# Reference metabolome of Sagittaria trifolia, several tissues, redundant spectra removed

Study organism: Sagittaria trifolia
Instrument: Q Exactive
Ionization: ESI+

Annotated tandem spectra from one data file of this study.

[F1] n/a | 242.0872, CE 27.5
57.034 (13, C3H5O+), 71.014 (7, C3H3O2+), 73.029 (7, C3H5O2+), 80.050 (8), 87.045 (11, C4H7O2+), 89.024 (7, C3H5O3+), 101.024 (19, C4H5O3+), 115.039 (37, C5H7O3+), 129.018 (32, C5H5O4+), 143.034 (23, C6H7O4+ (CH9NO4 lost)), 157.013 (32, C6H5O5+ (CH11NO3 lost)), 161.045 (34, C6H9O5+ (CH7NO3 lost)), 171.029 (6, C7H7O5+ (H9NO3 lost)), 189.039 (100, C7H9O6+ (2 H2O + NH3 lost))
Assignment: Ion C7H16NO8+, likely [M+NH4]+ of C7H12O8; structure open.
Ranked candidates for C7H12O8 [M+NH4]+: 2,3,5-trihydroxy-4-methoxyhexanedioic acid, COC(C(O)C(=O)O)C(O)C(O)C(=O)O (0.07); 3,4,5,6-tetrahydroxy-4-methoxyoxane-2-carboxylic acid, COC1(O)C(O)C(O)OC(C(=O)O)C1O (0.04); 3,4,5,6-tetrahydroxy-3-methoxyoxane-2-carboxylic acid, COC1(O)C(C(=O)O)OC(O)C(O)C1O (0.04); 2,3,4-trihydroxy-5-methoxyhexanedioic acid, COC(C(=O)O)C(O)C(O)C(O)C(=O)O (in silico) (0.03); other (0.82)

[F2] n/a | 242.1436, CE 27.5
57.070 (2), 68.024 (7), 71.086 (3), 85.052 (5), 88.076 (11), 91.033 (3, C2H7N2S+), 110.046 (3), 110.072 (3, C5H8N3+), 116.028 (8, C3H6N3S+), 122.060 (5), 158.050 (70), 178.159 (8), 200.097 (43, C7H14N5S+ (C3H6 lost)), 242.145 (100, C10H20N5S+ (precursor))
Assignment: Neutral formula C10H19N5S ([M+H]+); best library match Prometryn, SMILES CSc1nc(NC(C)C)nc(NC(C)C)n1. Alternative with the same formula: Terbutryn (CCNc1nc(NC(C)(C)C)nc(SC)n1).

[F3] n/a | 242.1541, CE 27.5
70.066 (25, C4H8N+), 95.050 (21, C6H7O+), 115.054 (37, C9H7+), 127.054 (50, C10H7+), 128.062 (31, C10H8+•), 129.070 (23, C10H9+), 136.112 (20, C9H14N+), 141.070 (18, C11H9+), 152.062 (100, C12H8+•), 153.070 (38, C12H9+ (C4H11NO lost)), 154.078 (21, C12H10+•), 165.070 (47, C13H9+ (C3H11NO lost)), 191.086 (42), 242.154 (80, C16H20NO+ (precursor))
Assignment: The ion is C16H20NO+.

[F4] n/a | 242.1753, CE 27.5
55.019 (6, C3H3O+), 70.066 (8, C4H8N+), 71.050 (23, C4H7O+), 71.086 (15, C5H11+), 96.081 (24, C6H10N+), 98.097 (21, C6H12N+), 99.081 (7, C6H11O+), 122.060 (8, C7H8NO+), 140.071 (8, C7H10NO2+), 178.159 (7, C12H20N+ (CH2O2 + H2O lost)), 196.170 (15, C12H22NO+ (CH2O2 lost)), 206.154 (17, C13H20NO+ (2 H2O lost)), 224.165 (100, C13H22NO2+ (H2O lost)), 242.175 (6, C13H24NO3+ (precursor))
Assignment: Ion C13H24NO3+, likely [M+H]+ of C13H23NO3; structure open.

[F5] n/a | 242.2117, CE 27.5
55.055 (8, C4H7+), 57.034 (6, C3H5O+), 67.055 (14, C5H7+), 69.071 (6, C5H9+), 70.066 (16, C4H8N+), 79.055 (7, C6H7+), 81.071 (19, C6H9+), 93.071 (8, C7H9+), 95.086 (15, C7H11+), 99.081 (4, C6H11O+), 107.086 (5, C8H11+), 109.101 (5, C8H13+), 224.201 (59, C14H26NO+ (H2O lost)), 242.212 (100, C14H28NO2+ (precursor))
Assignment: The ion is C14H28NO2+.

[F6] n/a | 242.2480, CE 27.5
55.055 (10, C4H7+), 57.071 (6, C4H9+), 67.055 (7, C5H7+), 69.071 (12, C5H9+), 70.066 (9, C4H8N+), 71.050 (5, C4H7O+), 81.071 (8, C6H9+), 83.086 (7, C6H11+), 88.076 (7, C4H10NO+), 95.086 (10, C7H11+), 109.102 (4, C8H13+), 142.159 (5, C9H20N+), 224.237 (16, C15H30N+ (H2O lost)), 242.248 (100, C15H32NO+ (precursor))
Assignment: Ion C15H32NO+, likely [M+H]+ of C15H31NO; structure open.

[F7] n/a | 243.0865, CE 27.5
91.055 (15, C7H7+), 95.050 (14, C6H7O+), 109.065 (14, C7H9O+), 123.044 (15, C7H7O2+), 137.060 (23, C8H9O2+), 140.047 (100, C7H8O3+•), 155.070 (93, C8H11O3+ (C3H4O3 lost)), 165.055 (20, C9H9O3+ (C2H6O3 lost)), 180.042 (16, C9H8O4+•), 181.050 (71, C9H9O4+ (C2H6O2 lost)), 193.050 (25, C10H9O4+ (CH6O2 lost)), 207.065 (26, C11H11O4+ (2 H2O lost)), 225.076 (23, C11H13O5+ (H2O lost)), 243.086 (18, C11H15O6+ (precursor))
Assignment: Ion C11H15O6+, likely [M+H]+ of C11H14O6; structure open.
Ranked candidates for C11H14O6 [M+H]+: 2,3-dihydroxy-1-(4-hydroxy-3,5-dimethoxyphenyl)propan-1-one, COc1cc(C(=O)C(O)CO)cc(OC)c1O (0.48); methyl 2-hydroxy-2-(4-hydroxy-3,5-dimethoxyphenyl)acetate, COC(=O)C(O)c1cc(OC)c(O)c(OC)c1 (0.04); other (0.48)

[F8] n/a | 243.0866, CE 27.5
91.055 (16, C7H7+), 95.050 (14, C6H7O+), 109.065 (12, C7H9O+), 123.044 (14, C7H7O2+), 137.060 (24, C8H9O2+), 140.047 (100, C7H8O3+•), 155.070 (92, C8H11O3+ (C3H4O3 lost)), 165.055 (21, C9H9O3+ (C2H6O3 lost)), 180.042 (17, C9H8O4+•), 181.050 (77, C9H9O4+ (C2H6O2 lost)), 193.050 (23, C10H9O4+ (CH6O2 lost)), 207.065 (27, C11H11O4+ (2 H2O lost)), 225.076 (21, C11H13O5+ (H2O lost)), 243.087 (18, C11H15O6+ (precursor))
Assignment: Ion C11H15O6+, likely [M+H]+ of C11H14O6; structure open.
Ranked candidates for C11H14O6 [M+H]+: 2,3-dihydroxy-1-(4-hydroxy-3,5-dimethoxyphenyl)propan-1-one, COc1cc(C(=O)C(O)CO)cc(OC)c1O (0.48); methyl 2-hydroxy-2-(4-hydroxy-3,5-dimethoxyphenyl)acetate, COC(=O)C(O)c1cc(OC)c(O)c(OC)c1 (0.04); other (0.48)

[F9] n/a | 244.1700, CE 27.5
79.055 (26, C6H7+), 91.055 (58, C7H7+), 115.055 (57, C9H7+), 117.070 (24, C9H9+), 128.062 (77, C10H8+•), 129.070 (100, C10H9+), 136.112 (33, C9H14N+), 141.070 (28, C11H9+), 142.078 (30, C11H10+•), 153.070 (42), 165.070 (32), 179.085 (24), 226.159 (31, C16H20N+ (H2O lost)), 244.170 (89, C16H22NO+ (precursor))
Assignment: Ion C16H22NO+, likely [M+H]+ of C16H21NO; structure open.

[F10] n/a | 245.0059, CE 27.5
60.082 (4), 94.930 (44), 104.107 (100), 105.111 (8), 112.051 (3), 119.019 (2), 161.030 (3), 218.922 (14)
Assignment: No confident match or formula.

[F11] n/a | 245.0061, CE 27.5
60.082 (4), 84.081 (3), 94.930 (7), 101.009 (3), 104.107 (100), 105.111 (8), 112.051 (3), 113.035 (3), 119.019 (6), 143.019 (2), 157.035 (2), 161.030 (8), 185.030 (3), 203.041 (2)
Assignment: No annotation.

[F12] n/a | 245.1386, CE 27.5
55.055 (86, C4H7+), 57.034 (29, C3H5O+), 67.055 (21, C5H7+), 69.071 (12, C5H9+), 79.055 (23, C6H7+), 81.071 (19, C6H9+), 83.086 (50, C6H11+), 97.102 (98, C7H13+), 107.086 (26, C8H11+), 125.096 (99, C8H13O+), 171.102 (11, C9H15O3+ (C3H6O2 lost)), 189.112 (93, C9H17O4+ (C3H4O lost)), 227.128 (25, C12H19O4+ (H2O lost)), 245.138 (100, C12H21O5+ (precursor))
Assignment: The ion is C12H21O5+.

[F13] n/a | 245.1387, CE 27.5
55.055 (75, C4H7+), 57.034 (26, C3H5O+), 67.055 (22, C5H7+), 69.071 (12, C5H9+), 79.055 (21, C6H7+), 81.071 (17, C6H9+), 83.086 (47, C6H11+), 97.102 (99, C7H13+), 107.086 (26, C8H11+), 125.096 (87, C8H13O+), 171.101 (9, C9H15O3+ (C3H6O2 lost)), 189.112 (88, C9H17O4+ (C3H4O lost)), 227.128 (19, C12H19O4+ (H2O lost)), 245.138 (100, C12H21O5+ (precursor))
Assignment: The ion is C12H21O5+.

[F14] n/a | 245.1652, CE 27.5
65.039 (2), 86.097 (22, C5H12N+), 89.039 (9, C7H5+), 103.123 (3), 115.055 (32, C9H7+), 143.049 (100, C10H7O+), 228.138 (15, C15H18NO+ (NH3 lost)), 245.165 (39, C15H21N2O+ (precursor))
Assignment: Ion C15H21N2O+, likely [M+H]+ of C15H20N2O; structure open.

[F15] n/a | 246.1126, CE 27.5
91.055 (9, C7H7+), 119.049 (26, C8H7O+), 147.044 (100, C9H7O2+ (C5H9NO lost))
Assignment: The ion is C14H16NO3+.

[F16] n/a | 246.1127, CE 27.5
91.055 (6, C7H7+), 119.049 (21, C8H7O+), 147.044 (100, C9H7O2+ (C5H9NO lost))
Assignment: The ion is C14H16NO3+.

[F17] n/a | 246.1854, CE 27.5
79.055 (30, C6H7+), 91.055 (99, C7H7+), 105.070 (28, C8H9+), 115.055 (54, C9H7+), 117.070 (57, C9H9+), 128.062 (36, C10H8+•), 129.070 (37, C10H9+), 131.086 (30, C10H11+), 136.112 (32, C9H14N+), 141.070 (31), 145.065 (43, C10H9O+), 228.175 (26, C16H22N+ (H2O lost)), 228.232 (48), 246.186 (100, C16H24NO+ (precursor))
Assignment: The ion is C16H24NO+.

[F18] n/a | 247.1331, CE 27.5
55.055 (74, C4H7+), 83.050 (100, C5H7O+), 88.076 (2), 104.993 (3), 119.086 (12, C9H11+), 147.081 (27, C10H11O+)
Assignment: The ion is C15H19O3+.
Ranked candidates for C15H20O4 [M+H-H2O]+: CC=C(C)C(=O)OCC(C)(O)c1ccc(C)cc1O (0.10); other (0.90)

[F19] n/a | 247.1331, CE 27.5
53.040 (2), 55.055 (77, C4H7+), 83.050 (100, C5H7O+), 91.055 (5, C7H7+), 104.993 (14), 117.070 (3), 119.086 (17, C9H11+), 132.057 (4), 147.081 (42, C10H11O+)
Assignment: The ion is C15H19O3+.
Ranked candidates for C15H20O4 [M+H-H2O]+: CC=C(C)C(=O)OCC(C)(O)c1ccc(C)cc1O (0.10); other (0.90)

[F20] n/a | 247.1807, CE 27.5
69.071 (10, C5H9+), 84.081 (4, C5H10N+), 86.097 (100, C5H12N+), 91.055 (3), 103.055 (4, C8H7+), 105.070 (2), 120.081 (5, C8H10N+), 162.091 (2), 188.143 (5, C13H18N+ (C2H5NO lost)), 230.154 (5, C15H20NO+ (NH3 lost)), 247.181 (25, C15H23N2O+ (precursor))
Assignment: The ion is C15H23N2O+.

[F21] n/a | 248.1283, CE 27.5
80.050 (2), 94.066 (5, C6H8N+), 95.073 (11), 122.060 (21, C7H8NO+), 123.068 (21, C7H9NO+•), 147.044 (2), 150.055 (24, C8H8NO2+ (C6H10O lost)), 151.063 (100, C8H9NO2+•), 248.128 (38, C14H18NO3+ (precursor))
Assignment: Ion C14H18NO3+, likely [M+H]+ of C14H17NO3; structure open.
Ranked candidates for C14H17NO3 [M+H]+: Cc1ncc2c(c1O)C(C1CCCCC1=O)OC2 (0.28); C#CCOc1c(C)ncc2c1COC(C)(C)OC2 (0.05); other (0.67)

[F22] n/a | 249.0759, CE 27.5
91.055 (11, C7H7+), 103.055 (10, C8H7+), 115.055 (52, C9H7+), 117.070 (87, C9H9+), 145.065 (100, C10H9O+), 155.060 (43), 159.044 (30, C10H7O2+ (C3H6O3 lost)), 161.060 (9, C10H9O2+ (C3H4O3 lost)), 171.044 (11), 173.060 (32, C11H9O2+ (C2H4O3 lost)), 189.055 (39, C11H9O3+ (C2H4O2 lost)), 217.050 (79, C12H9O4+ (CH4O lost)), 231.065 (12, C13H11O4+ (H2O lost)), 249.076 (38, C13H13O5+ (precursor))
Assignment: Level 3: related to the [M+H-H2O]+ ion of 4,8-dihydroxy-7-(hydroxymethyl)-6-methoxy-3,4-dihydro-2H-naphthalen-1-one, COc1cc2c(c(O)c1CO)C(=O)CCC2O, with +CO (+27.9949 Da). Ion formula C13H13O5+. Treat the relationship as a lead only.

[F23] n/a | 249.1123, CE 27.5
91.055 (6, C7H7+), 128.062 (8, C10H8+•), 129.070 (17, C10H9+), 131.086 (15, C10H11+), 141.070 (7, C11H9+), 144.057 (8, C10H8O+•), 157.065 (8, C11H9O+ (C3H8O3 lost)), 159.081 (25, C11H11O+ (C3H6O3 lost)), 161.096 (6, C11H13O+ (C3H4O3 lost)), 170.073 (7, C12H10O+•), 187.075 (15, C12H11O2+ (C2H6O2 lost)), 189.091 (7, C12H13O2+ (C2H4O2 lost)), 204.078 (11, C12H12O3+•), 249.112 (100, C14H17O4+ (precursor))
Assignment: The ion is C14H17O4+.

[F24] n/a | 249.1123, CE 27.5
128.062 (6, C10H8+•), 129.070 (14, C10H9+), 131.086 (14, C10H11+), 141.070 (7, C11H9+), 144.057 (7, C10H8O+•), 147.044 (16, C9H7O2+), 157.065 (6, C11H9O+ (C3H8O3 lost)), 159.081 (22, C11H11O+ (C3H6O3 lost)), 170.073 (7, C12H10O+•), 187.075 (15, C12H11O2+ (C2H6O2 lost)), 189.091 (7, C12H13O2+ (C2H4O2 lost)), 204.078 (11, C12H12O3+•), 231.102 (6, C14H15O3+ (H2O lost)), 249.112 (100, C14H17O4+ (precursor))
Assignment: The ion is C14H17O4+.

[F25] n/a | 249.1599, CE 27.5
84.081 (4, C5H10N+), 103.055 (16, C8H7+), 131.049 (100, C9H7O+), 147.044 (4, C9H7O2+), 148.076 (2), 202.123 (35, C13H16NO+ (CH5NO lost)), 214.123 (4, C14H16NO+ (H2O + NH3 lost)), 231.149 (31, C14H19N2O+ (H2O lost)), 249.160 (14, C14H21N2O2+ (precursor))
Assignment: Ion C14H21N2O2+, likely [M+H]+ of C14H20N2O2; structure open.
Ranked candidates for C14H20N2O2 [M+H]+: NCCC(O)CCNC(=O)C=Cc1ccccc1 (in silico) (0.20); other (0.80)

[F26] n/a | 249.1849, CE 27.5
55.055 (10, C4H7+), 67.055 (10, C5H7+), 81.071 (39, C6H9+), 95.086 (10, C7H11+), 109.065 (13, C7H9O+), 111.044 (18, C6H7O2+), 119.086 (10, C9H11+), 137.060 (100, C8H9O2+), 147.117 (12, C11H15+), 161.096 (15, C11H13O+ (C5H12O lost)), 175.112 (11, C12H15O+ (C4H10O lost)), 203.179 (15, C15H23+ (CH2O2 lost)), 231.174 (18, C16H23O+ (H2O lost)), 249.185 (20, C16H25O2+ (precursor))
Assignment: The ion is C16H25O2+.

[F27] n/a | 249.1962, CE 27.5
59.050 (2), 69.071 (12, C5H9+), 79.055 (4), 84.082 (3), 86.097 (100, C5H12N+), 91.055 (7, C7H7+), 119.086 (3), 122.097 (5, C8H12N+), 147.044 (9), 164.108 (3), 190.159 (3), 231.242 (2), 232.170 (11, C15H22NO+ (NH3 lost)), 249.196 (56, C15H25N2O+ (precursor))
Assignment: Ion C15H25N2O+, likely [M+H]+ of C15H24N2O; structure open.

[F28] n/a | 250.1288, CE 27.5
69.034 (3), 70.066 (2), 85.029 (15, C4H5O2+), 88.076 (100, C4H10NO+), 97.029 (2), 98.985 (4), 127.039 (2), 147.044 (4, C9H7O2+), 177.079 (2), 206.118 (9)
Assignment: Ion C10H20NO6+, likely [M+H]+ of C10H19NO6; structure open.
Ranked candidates for C10H19NO6 [M+H]+: 2-(hydroxymethyl)-6-morpholin-4-yloxane-3,4,5-triol, OCC1OC(N2CCOCC2)C(O)C(O)C1O (0.09); N-[3,4,5-trihydroxy-6-(hydroxymethyl)oxan-2-yl]butanamide, CCCC(=O)NC1OC(CO)C(O)C(O)C1O (0.03); other (0.88)

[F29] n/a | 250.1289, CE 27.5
69.034 (2), 70.066 (2), 85.029 (14, C4H5O2+), 88.076 (100, C4H10NO+), 97.029 (3), 127.039 (2), 147.044 (5, C9H7O2+), 206.118 (5)
Assignment: Ion C10H20NO6+, likely [M+H]+ of C10H19NO6; structure open.
Ranked candidates for C10H19NO6 [M+H]+: 2-(hydroxymethyl)-6-morpholin-4-yloxane-3,4,5-triol, OCC1OC(N2CCOCC2)C(O)C(O)C1O (0.09); N-[3,4,5-trihydroxy-6-(hydroxymethyl)oxan-2-yl]butanamide, CCCC(=O)NC1OC(CO)C(O)C(O)C1O (0.03); other (0.88)

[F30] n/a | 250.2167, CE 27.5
55.055 (24, C4H7+), 67.055 (100, C5H7+), 70.066 (22, C4H8N+), 79.055 (64, C6H7+), 81.071 (60, C6H9+), 91.055 (44, C7H7+), 93.070 (57, C7H9+), 95.086 (64, C7H11+), 105.070 (32, C8H9+), 107.086 (34, C8H11+), 119.086 (25, C9H11+), 121.102 (23, C9H13+), 232.206 (44, C16H26N+ (H2O lost)), 250.217 (93, C16H28NO+ (precursor))
Assignment: The ion is C16H28NO+.

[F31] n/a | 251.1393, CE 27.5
70.066 (8, C4H8N+), 88.076 (10, C4H10NO+), 91.055 (5, C7H7+), 98.985 (27), 105.103 (10, C4H13N2O+), 119.049 (18, C8H7O+), 147.044 (100, C9H7O2+), 204.102 (5, C12H14NO2+ (CH5NO lost)), 233.129 (13, C13H17N2O2+ (H2O lost)), 251.139 (16, C13H19N2O3+ (precursor))
Assignment: Ion C13H19N2O3+, likely [M+H]+ of C13H18N2O3; structure open.
Ranked candidates for C13H18N2O3 [M+H]+: 1-Coumaroyl-2-hydroxyputrescine, NCCC(O)CNC(=O)C=Cc1ccc(O)cc1 (0.33); other (0.67)

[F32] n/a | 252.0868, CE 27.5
70.030 (2, C3H4NO+), 74.024 (28, C2H4NO2+), 88.040 (50, C3H6NO2+), 91.055 (100, C7H7+ benzyl/tropylium), 98.985 (8), 116.035 (15, C4H6NO3+), 134.045 (59, C4H8NO4+), 136.062 (2), 206.081 (2, C11H12NO3+ (CH2O2 lost)), 234.076 (5, C12H12NO4+ (H2O lost)), 252.087 (2, C12H14NO5+ (precursor))
Assignment: Putatively Phenylacetylaspartic acid (C12H13NO5, [M+H]+): O=C(O)CC(NC(=O)Cc1ccccc1)C(=O)O

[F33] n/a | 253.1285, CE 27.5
59.050 (2), 69.034 (5, C4H5O+), 73.066 (100, C4H9O+), 85.029 (21, C4H5O2+), 91.076 (5, C4H11O2+), 97.029 (4), 98.985 (57), 127.040 (3), 136.062 (4), 137.067 (3), 145.050 (2), 195.113 (4), 219.050 (3)
Assignment: Ion C10H21O7+, likely [M+H]+ of C10H20O7; structure open.
